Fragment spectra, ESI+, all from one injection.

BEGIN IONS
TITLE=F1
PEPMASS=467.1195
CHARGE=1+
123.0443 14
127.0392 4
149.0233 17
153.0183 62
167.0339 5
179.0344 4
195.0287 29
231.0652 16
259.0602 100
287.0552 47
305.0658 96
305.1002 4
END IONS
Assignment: [M+H]+, C21H22O12, OC1C(Oc2cc(O)c3c(c2)OC(c2ccc(O)c(O)c2)C(O)C3=O)OC(CO)C(O)C1O, Taxifolin 7-glucoside [level 2] Regioisomers cannot be ruled out by MS2. Class: Phenylpropanoids and polyketides / Flavonoids. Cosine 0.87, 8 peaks. Observed at 210 s.
Peaks: m/z 123.0443 C7H7O2+; m/z 149.0233 C8H5O3+; m/z 153.0183 C7H5O4+; m/z 195.0287 C9H7O5+; m/z 231.0652 C13H11O4+; m/z 259.0602 C14H11O5+; m/z 287.0552 C15H11O6+ loss of C6H12O6; m/z 305.0658 C15H13O7+ loss of C6H10O5

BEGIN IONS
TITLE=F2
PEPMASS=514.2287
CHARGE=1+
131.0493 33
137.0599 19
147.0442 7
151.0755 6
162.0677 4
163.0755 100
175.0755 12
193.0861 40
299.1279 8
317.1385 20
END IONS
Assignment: Ion C24H36NO11+, likely [M+NH4]+ of C24H32O11; structure open. Likely class: Lignan glycosides. Estimated probability 0.99. Observed at 235 s.
Peaks: m/z 131.0493 C9H7O+; m/z 137.0599 C8H9O2+; m/z 147.0442 C9H7O2+; m/z 151.0755 C9H11O2+; m/z 163.0755 C10H11O2+; m/z 175.0755 C11H11O2+; m/z 193.0861 C11H13O3+; m/z 317.1385 C18H21O5+ loss of C6H15NO6

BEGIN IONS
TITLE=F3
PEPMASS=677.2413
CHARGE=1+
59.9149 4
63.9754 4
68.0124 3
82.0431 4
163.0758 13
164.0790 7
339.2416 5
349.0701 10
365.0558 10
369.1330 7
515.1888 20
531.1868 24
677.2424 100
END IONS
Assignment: Ion formula C31H42NaO15+; adduct and structure open. Estimated probability 0.91. Observed at 220 s.
Peaks: m/z 163.0758 C10H11O2+; m/z 515.1888 C25H32NaO10+ loss of C6H10O5; m/z 677.2424 precursor
Ranked candidates for C31H42O15 [M+Na]+: 0.14 COc1cc(C2Oc3c(OC4OC(CO)C(O)C(O)C4O)cc(CCCO)cc3C2CO)ccc1OC1OC(C)C(O)C(O)C1O; 0.03 COc1cc(CCC(=O)OCCCc2ccc(OC3OC(CO)C(O)C(O)C3O)c(O)c2)ccc1OC1OC(C)C(O)C(O)C1O (in silico); 0.83 something else

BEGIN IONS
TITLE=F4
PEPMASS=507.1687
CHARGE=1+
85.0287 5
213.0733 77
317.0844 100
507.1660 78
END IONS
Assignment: Ion C19H32NaO14+, likely [M+Na]+ of C19H32O14; structure open. Estimated probability 0.96. Observed at 225 s.
Peaks: m/z 85.0287 C4H5O2+; m/z 213.0733 C8H14NaO5+; m/z 317.0844 C11H18NaO9+ loss of C8H14O5; m/z 507.1660 precursor

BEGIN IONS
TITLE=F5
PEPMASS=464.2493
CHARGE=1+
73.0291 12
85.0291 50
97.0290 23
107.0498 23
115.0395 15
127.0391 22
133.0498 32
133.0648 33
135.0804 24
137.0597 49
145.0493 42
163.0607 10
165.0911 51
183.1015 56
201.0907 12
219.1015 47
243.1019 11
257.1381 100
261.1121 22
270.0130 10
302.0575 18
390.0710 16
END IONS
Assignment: Ion C21H38NO10+, likely [M+NH4]+ of C21H34O10; structure open. Estimated probability 0.99. Observed at 217 s.
Peaks: m/z 73.0291 C3H5O2+; m/z 85.0291 C4H5O2+; m/z 97.0290 C5H5O2+; m/z 107.0498 C7H7O+; m/z 115.0395 C5H7O3+; m/z 127.0391 C6H7O3+; m/z 133.0498 C5H9O4+; m/z 133.0648 C9H9O+; m/z 135.0804 C9H11O+; m/z 137.0597 C8H9O2+; m/z 145.0493 C6H9O4+; m/z 163.0607 C6H11O5+; m/z 165.0911 C10H13O2+; m/z 183.1015 C10H15O3+; m/z 201.0907 C13H13O2+; m/z 219.1015 C13H15O3+; m/z 243.1019 C15H15O3+; m/z 257.1381 C13H21O5+

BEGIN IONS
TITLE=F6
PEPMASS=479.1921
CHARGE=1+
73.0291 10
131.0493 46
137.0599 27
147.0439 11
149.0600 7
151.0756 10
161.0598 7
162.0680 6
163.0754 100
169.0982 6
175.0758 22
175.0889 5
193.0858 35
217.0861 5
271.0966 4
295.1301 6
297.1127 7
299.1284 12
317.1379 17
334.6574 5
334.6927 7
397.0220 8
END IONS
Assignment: Ion formula C24H31O10+; adduct and structure open. Estimated probability 0.97. Observed at 216 s.
Peaks: m/z 73.0291 C3H5O2+; m/z 131.0493 C9H7O+; m/z 137.0599 C8H9O2+; m/z 147.0439 C9H7O2+; m/z 149.0600 C9H9O2+; m/z 151.0756 C9H11O2+; m/z 161.0598 C10H9O2+; m/z 163.0754 C10H11O2+; m/z 175.0758 C11H11O2+; m/z 193.0858 C11H13O3+; m/z 217.0861 C13H13O3+; m/z 271.0966 C16H15O4+; m/z 297.1127 C18H17O4+ loss of C6H14O6; m/z 299.1284 C18H19O4+ loss of C6H12O6; m/z 317.1379 C18H21O5+ loss of C6H10O5

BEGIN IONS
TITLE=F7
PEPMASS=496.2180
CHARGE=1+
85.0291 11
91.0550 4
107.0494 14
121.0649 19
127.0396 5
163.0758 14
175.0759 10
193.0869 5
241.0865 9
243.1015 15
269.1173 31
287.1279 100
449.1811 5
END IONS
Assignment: Ion C24H34NO10+, likely [M+NH4]+ of C24H30O10; structure open. Likely class: 2-arylbenzofuran flavonoids. Estimated probability 0.96. Observed at 223 s.
Peaks: m/z 85.0291 C4H5O2+; m/z 91.0550 C7H7+; m/z 107.0494 C7H7O+; m/z 121.0649 C8H9O+; m/z 127.0396 C6H7O3+; m/z 163.0758 C10H11O2+; m/z 175.0759 C11H11O2+; m/z 193.0869 C11H13O3+; m/z 241.0865 C15H13O3+; m/z 243.1015 C15H15O3+; m/z 269.1173 C17H17O3+; m/z 287.1279 C17H19O4+; m/z 449.1811 C23H29O9+ loss of CH5NO

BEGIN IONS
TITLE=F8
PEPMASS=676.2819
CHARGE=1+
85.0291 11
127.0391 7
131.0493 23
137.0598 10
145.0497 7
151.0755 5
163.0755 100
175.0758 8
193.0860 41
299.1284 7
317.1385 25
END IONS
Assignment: Ion C30H46NO16+, likely [M+NH4]+ of C30H42O16; structure open. Estimated probability 0.98. Observed at 214 s.
Peaks: m/z 85.0291 C4H5O2+; m/z 127.0391 C6H7O3+; m/z 131.0493 C9H7O+; m/z 137.0598 C8H9O2+; m/z 145.0497 C6H9O4+; m/z 151.0755 C9H11O2+; m/z 163.0755 C10H11O2+; m/z 175.0758 C11H11O2+; m/z 193.0860 C11H13O3+; m/z 299.1284 C18H19O4+; m/z 317.1385 C18H21O5+

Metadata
Organism: Pinus banksiana
Mass spectrometer: Orbitrap Fusion
Setting: botanical garden, adult live plants
Material: leaf
Title: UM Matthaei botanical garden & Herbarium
